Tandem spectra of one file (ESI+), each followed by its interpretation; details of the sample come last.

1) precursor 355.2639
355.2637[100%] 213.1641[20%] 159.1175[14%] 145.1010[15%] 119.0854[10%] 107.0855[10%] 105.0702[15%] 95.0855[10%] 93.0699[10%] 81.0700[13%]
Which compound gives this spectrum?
Main product ions: 213.1641 C16H21+, 159.1175 C12H15+, 145.1010 C11H13+, 105.0702 C8H9+. Ion formula C24H35O2+; adduct and structure open. Confidence 1.00. Elutes at 4.4 min.

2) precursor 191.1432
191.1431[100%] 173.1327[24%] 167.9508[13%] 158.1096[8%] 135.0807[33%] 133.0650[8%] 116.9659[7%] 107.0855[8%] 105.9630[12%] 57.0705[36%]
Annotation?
Peaks explained: 173.1327 C13H17+, 135.0807 C9H11O+, 133.0650 C9H9O+, 107.0855 C8H11+, 57.0705 C4H9+. Ion formula C13H19O+; adduct and structure open. Confidence 1.00. Elutes at 4.8 min.

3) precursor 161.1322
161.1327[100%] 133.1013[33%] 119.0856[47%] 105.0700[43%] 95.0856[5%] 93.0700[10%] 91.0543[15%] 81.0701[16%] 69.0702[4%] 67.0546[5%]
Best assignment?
Main product ions: 133.1013 C10H13+, 119.0856 C9H11+, 105.0700 C8H9+, 81.0701 C6H9+. Ion formula C12H17+; adduct and structure open. Confidence 0.99. Elutes at 5.8 min.

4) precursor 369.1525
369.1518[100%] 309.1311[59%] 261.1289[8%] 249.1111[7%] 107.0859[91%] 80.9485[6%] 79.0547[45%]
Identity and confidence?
Assigned ions: 309.1311 C14H22NaO6+, 249.1111 C12H18NaO4+, 107.0859 C8H11+, 79.0547 C6H7+. C16H26NaO8+; most likely C16H26O8 as [M+Na]+. No structure assigned. Likely class: Carboxylic acids and derivatives. Confidence 0.96. Elutes at 4.5 min.
Possible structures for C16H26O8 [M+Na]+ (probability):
  3,6,8-triacetyloxyoctyl acetate, CC(=O)OCCC(CCC(CCOC(C)=O)OC(C)=O)OC(C)=O: 36%
  [6-acetyloxy-2,5-bis(acetyloxymethyl)hexyl] acetate, CC(=O)OCC(CCC(COC(C)=O)COC(C)=O)COC(C)=O: 7%
  (3,5,6-triacetyloxy-2-methylheptyl) acetate, CC(=O)OCC(C)C(CC(OC(C)=O)C(C)OC(C)=O)OC(C)=O: 6%
  none of these: 51%

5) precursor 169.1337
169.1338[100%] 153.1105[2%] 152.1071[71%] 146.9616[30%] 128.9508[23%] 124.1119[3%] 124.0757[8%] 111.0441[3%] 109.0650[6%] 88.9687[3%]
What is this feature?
Fragments: 152.1071 C9H14NO+, 124.1119 C8H14N+, 124.0757 C7H10NO+, 109.0650 C7H9O+. Ion formula C9H17N2O+; adduct and structure open. Confidence 0.98. Elutes at 1.2 min.

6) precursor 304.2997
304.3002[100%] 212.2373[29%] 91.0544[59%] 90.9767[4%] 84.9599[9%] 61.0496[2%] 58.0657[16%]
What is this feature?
Fragment formulas: 212.2373 C14H30N+, 91.0544 C7H7+. [M]+ of C21H38N: Benzododecinium, CCCCCCCCCCCC[N+](C)(C)Cc1ccccc1, or an isomer much like it. Confidence 0.96. Elutes at 6.2 min.
Possible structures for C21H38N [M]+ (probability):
  Benzododecinium, CCCCCCCCCCCC[N+](C)(C)Cc1ccccc1: 96%
  none of these: 4%

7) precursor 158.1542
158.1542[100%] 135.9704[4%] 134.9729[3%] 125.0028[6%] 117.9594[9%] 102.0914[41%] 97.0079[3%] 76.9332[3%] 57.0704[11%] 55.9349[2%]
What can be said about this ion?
Fragment formulas: 102.0914 C5H12NO+, 57.0704 C4H9+. C9H20NO+; most likely C9H19NO as [M+H]+. No structure assigned. Confidence 0.90. Elutes at 4.6 min.

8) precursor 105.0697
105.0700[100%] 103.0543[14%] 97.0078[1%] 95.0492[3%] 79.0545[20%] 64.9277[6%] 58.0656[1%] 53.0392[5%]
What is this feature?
Fragment formulas: 79.0545 C6H7+, 53.0392 C4H5+. Ion formula C8H9+; adduct and structure open. Confidence 1.00. Elutes at 5.7 min.

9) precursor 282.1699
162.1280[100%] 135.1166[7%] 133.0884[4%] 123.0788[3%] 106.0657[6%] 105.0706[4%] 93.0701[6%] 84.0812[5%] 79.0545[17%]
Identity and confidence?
Main product ions: 162.1280 C11H16N+, 79.0545 C6H7+. Ion formula C15H24NO4+; adduct and structure open. Confidence 0.94. Elutes at 4.9 min.

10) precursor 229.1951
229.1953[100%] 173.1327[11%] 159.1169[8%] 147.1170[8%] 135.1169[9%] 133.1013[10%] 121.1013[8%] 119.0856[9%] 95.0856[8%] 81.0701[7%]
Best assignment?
Main product ions: 173.1327 C13H17+, 159.1169 C12H15+, 135.1169 C10H15+, 133.1013 C10H13+, 119.0856 C9H11+, 95.0856 C7H11+. Ion formula C17H25+; adduct and structure open. Confidence 0.99. Elutes at 5.8 min.

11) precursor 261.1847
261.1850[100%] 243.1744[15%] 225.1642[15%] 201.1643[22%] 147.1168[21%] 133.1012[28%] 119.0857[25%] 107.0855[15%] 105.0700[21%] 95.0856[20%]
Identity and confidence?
Fragment formulas: 201.1643 C15H21+, 147.1168 C11H15+, 133.1012 C10H13+, 119.0857 C9H11+, 105.0700 C8H9+, 95.0856 C7H11+. Ion formula C17H25O2+; adduct and structure open. Confidence 1.00. Elutes at 5.7 min.

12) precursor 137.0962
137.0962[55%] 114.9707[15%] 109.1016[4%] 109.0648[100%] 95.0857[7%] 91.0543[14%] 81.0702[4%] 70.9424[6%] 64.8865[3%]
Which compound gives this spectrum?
Peaks explained: 109.0648 C7H9O+, 95.0857 C7H11+, 91.0543 C7H7+. C9H13O+; most likely C9H12O as [M+H]+. No structure assigned. Confidence 0.95. Elutes at 3.3 min.
Possible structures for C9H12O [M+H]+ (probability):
  4-Methylphenetole, CCOc1ccc(C)cc1: 21%
  1-Ethoxy-2-methylbenzene, CCOc1ccccc1C: 6%
  1-ethoxy-3-methylbenzene, CCOc1cccc(C)c1: 4%
  none of these: 69%

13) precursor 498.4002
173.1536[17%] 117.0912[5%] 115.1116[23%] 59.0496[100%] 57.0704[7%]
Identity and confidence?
C25H56NO8+; most likely C25H52O8 as [M+NH4]+. No structure assigned. Confidence 0.96. Elutes at 6.3 min.
Possible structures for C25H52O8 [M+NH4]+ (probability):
  CCCCOCC(C)OCC(C)OCC(C)OCC(C)OCC(C)OCC(C)OCC(C)O: 25%
  CCCCOC(C)COC(C)COC(C)COC(C)COC(C)COC(C)COC(C)CO: 7%
  none of these: 68%

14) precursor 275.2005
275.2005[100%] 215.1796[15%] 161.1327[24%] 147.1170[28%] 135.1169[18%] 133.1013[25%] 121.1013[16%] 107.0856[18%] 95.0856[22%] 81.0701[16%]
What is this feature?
Main product ions: 161.1327 C12H17+, 147.1170 C11H15+, 135.1169 C10H15+, 133.1013 C10H13+, 107.0856 C8H11+, 95.0856 C7H11+. Ion formula C18H27O2+; adduct and structure open. Confidence 1.00. Elutes at 5.8 min.

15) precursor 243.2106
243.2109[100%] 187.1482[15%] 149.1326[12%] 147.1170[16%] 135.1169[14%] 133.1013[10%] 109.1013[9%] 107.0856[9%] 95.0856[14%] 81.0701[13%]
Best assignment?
Peaks explained: 187.1482 C14H19+, 147.1170 C11H15+. Ion formula C18H27+; adduct and structure open. Confidence 1.00. Elutes at 5.8 min.

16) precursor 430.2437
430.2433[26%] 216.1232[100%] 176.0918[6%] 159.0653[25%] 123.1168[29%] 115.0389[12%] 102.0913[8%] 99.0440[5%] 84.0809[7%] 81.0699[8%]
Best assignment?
Fragment formulas: 216.1232 C10H18NO4+, 123.1168 C9H15+. Ion formula C21H36NO8+; adduct and structure open. Confidence 0.99. Elutes at 3.1 min.

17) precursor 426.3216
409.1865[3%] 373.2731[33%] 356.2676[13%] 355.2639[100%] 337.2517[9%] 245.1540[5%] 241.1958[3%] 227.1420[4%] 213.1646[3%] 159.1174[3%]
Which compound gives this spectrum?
C24H40O5, seen as [M+NH4]+. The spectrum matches cholic acid, CC(CCC(=O)O)C1CCC2C3C(O)CC4CC(O)CCC4(C)C3CC(O)C12C (MSI level 2). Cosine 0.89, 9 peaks. Elutes at 5.0 min.

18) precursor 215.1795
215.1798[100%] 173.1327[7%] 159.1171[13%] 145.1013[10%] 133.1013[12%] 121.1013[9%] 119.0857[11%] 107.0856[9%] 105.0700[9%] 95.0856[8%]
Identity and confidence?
Fragment formulas: 159.1171 C12H15+, 133.1013 C10H13+, 119.0857 C9H11+. Ion formula C16H23+; adduct and structure open. Confidence 1.00. Elutes at 5.8 min.

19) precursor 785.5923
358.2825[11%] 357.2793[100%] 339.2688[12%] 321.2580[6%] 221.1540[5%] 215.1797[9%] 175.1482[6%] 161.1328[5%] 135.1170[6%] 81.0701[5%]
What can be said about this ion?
Fragment formulas: 357.2793 C24H37O2+, 339.2688 C24H35O+. Ion formula C48H81O8+; adduct and structure open. Likely class: Steroids and steroid derivatives. Confidence 1.00. Elutes at 5.8 min.
Possible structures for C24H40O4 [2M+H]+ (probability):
  Deoxycholic acid, CC(CCC(=O)O)C1CCC2C3CCC4CC(O)CCC4(C)C3CC(O)C12C: 30%
  ChenoDeoxyCholic acid, CC(CCC(=O)O)C1CCC2C3C(O)CC4CC(O)CCC4(C)C3CCC12C: 13%
  Hyodeoxycholic acid, CC(CCC(=O)O)C1CCC2C3CC(O)C4CC(O)CCC4(C)C3CCC12C: 5%
  CC(CCC(=O)O)C1CCC2C3CCC4CC(O)CCC4(C)C3C(O)CC12C: 4%
  1beta,3alpha-Dihydroxy-5beta-cholan-24-oic Acid, CC(CCC(=O)O)C1CCC2C3CCC4CC(O)CC(O)C4(C)C3CCC12C: 3%
  none of these: 45%

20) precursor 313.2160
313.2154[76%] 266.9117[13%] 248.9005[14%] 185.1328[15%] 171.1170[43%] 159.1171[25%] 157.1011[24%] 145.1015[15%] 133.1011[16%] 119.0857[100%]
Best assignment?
Fragment formulas: 171.1170 C13H15+, 159.1171 C12H15+, 157.1011 C12H13+, 119.0857 C9H11+. Ion formula C21H29O2+; adduct and structure open. Confidence 0.95. Elutes at 5.6 min.

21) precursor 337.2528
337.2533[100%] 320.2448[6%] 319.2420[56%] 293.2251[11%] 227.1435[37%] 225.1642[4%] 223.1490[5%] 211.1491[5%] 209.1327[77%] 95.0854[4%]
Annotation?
Ion formula probably C24H33O+. Confidence 0.84. Elutes at 5.6 min.

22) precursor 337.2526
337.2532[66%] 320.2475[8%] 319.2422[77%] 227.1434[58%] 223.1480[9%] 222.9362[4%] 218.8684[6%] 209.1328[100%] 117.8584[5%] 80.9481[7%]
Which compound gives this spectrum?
Assigned ions: 319.2422 C24H31+, 227.1434 C16H19O+, 223.1480 C17H19+, 209.1328 C16H17+. Ion formula probably C24H33O+. Confidence 0.84. Elutes at 5.0 min.

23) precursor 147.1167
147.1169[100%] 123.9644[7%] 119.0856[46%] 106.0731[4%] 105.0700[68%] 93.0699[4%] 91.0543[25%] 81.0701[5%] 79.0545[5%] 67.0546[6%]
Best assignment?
Main product ions: 119.0856 C9H11+, 105.0700 C8H9+, 91.0543 C7H7+, 81.0701 C6H9+, 79.0545 C6H7+, 67.0546 C5H7+. Ion formula C11H15+; adduct and structure open. Confidence 1.00. Elutes at 5.8 min.

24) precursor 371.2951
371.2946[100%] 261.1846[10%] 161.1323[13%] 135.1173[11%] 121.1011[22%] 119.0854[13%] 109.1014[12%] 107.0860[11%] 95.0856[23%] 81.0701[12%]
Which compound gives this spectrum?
Assigned ions: 121.1011 C9H13+, 95.0856 C7H11+. Ion formula C25H39O2+; adduct and structure open. Confidence 0.99. Elutes at 6.2 min.

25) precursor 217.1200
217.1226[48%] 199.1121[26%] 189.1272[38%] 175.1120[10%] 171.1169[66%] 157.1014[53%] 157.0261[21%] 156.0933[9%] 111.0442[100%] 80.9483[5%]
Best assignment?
C12H18NaO2+; most likely C12H18O2 as [M+Na]+. No structure assigned. Likely class: Lactones. Another ion of the same compound would help confirm this. Confidence 0.90. Elutes at 5.0 min.

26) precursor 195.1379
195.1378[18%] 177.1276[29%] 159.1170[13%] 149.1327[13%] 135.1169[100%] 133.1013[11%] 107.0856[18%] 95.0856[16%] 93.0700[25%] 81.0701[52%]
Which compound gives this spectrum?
Peaks explained: 177.1276 C12H17O+, 135.1169 C10H15+, 81.0701 C6H9+. C12H19O2+; most likely C12H18O2 as [M+H]+. No structure assigned. Confidence 0.93. Elutes at 5.8 min.

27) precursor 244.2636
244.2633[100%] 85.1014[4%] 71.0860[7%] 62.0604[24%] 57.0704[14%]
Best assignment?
Main product ions: 85.1014 C6H13+, 71.0860 C5H11+, 62.0604 C2H8NO+, 57.0704 C4H9+. C15H34NO+; most likely C15H33NO as [M+H]+. No structure assigned. Confidence 0.99. Elutes at 5.2 min.
Possible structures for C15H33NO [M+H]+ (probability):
  2-(tridecan-2-ylamino)ethanol, CCCCCCCCCCCC(C)NCCO: 16%
  none of these: 84%

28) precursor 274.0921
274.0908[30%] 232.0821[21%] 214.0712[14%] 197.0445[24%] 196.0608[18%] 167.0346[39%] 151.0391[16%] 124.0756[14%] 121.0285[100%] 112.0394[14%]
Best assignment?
Main product ions: 232.0821 C9H14NO6+, 197.0445 C9H9O5+, 196.0608 C9H10NO4+, 167.0346 C8H7O4+, 151.0391 C8H7O3+, 121.0285 C7H5O2+. C11H19NO9, seen as [M+H-2H2O]+. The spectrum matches N-acetylneuraminate, CC(=O)NC1C(O)CC(O)(C(=O)O)OC1C(O)C(O)CO (MSI level 2). Elutes at 0.2 min.

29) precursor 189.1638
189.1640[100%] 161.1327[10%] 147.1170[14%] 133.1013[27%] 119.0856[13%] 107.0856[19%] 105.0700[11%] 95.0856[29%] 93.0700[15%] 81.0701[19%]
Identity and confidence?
Assigned ions: 133.1013 C10H13+, 95.0856 C7H11+, 81.0701 C6H9+. Ion formula C14H21+; adduct and structure open. Confidence 1.00. Elutes at 5.8 min.

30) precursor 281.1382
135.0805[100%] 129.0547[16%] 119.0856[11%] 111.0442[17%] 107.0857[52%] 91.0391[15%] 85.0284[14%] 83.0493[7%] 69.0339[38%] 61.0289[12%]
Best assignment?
Peaks explained: 135.0805 C9H11O+, 107.0857 C8H11+. Ion formula C15H21O5+; adduct and structure open. Confidence 1.00. Elutes at 5.6 min.
Possible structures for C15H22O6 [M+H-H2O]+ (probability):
  Cc1ccc(C2OC(CO)C(O)C(C(O)CO)O2)cc1C: 27%
  Cc1ccc(C2OCC(O)C(C(O)C(O)CO)O2)cc1C: 9%
  Cc1ccc(C2OCC(O)C(C(O)C(O)CO)O2)c(C)c1: 7%
  none of these: 57%

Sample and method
Instrument: Q Exactive
Study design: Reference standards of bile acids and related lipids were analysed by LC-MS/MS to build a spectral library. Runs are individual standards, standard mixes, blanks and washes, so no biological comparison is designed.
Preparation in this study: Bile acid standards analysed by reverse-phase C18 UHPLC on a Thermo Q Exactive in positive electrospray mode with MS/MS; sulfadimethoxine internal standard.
Run details: run type: standard; method: C18 reverse phase, positive ESI, Q Exactive
Project: ONR Primary Bile acids
Repository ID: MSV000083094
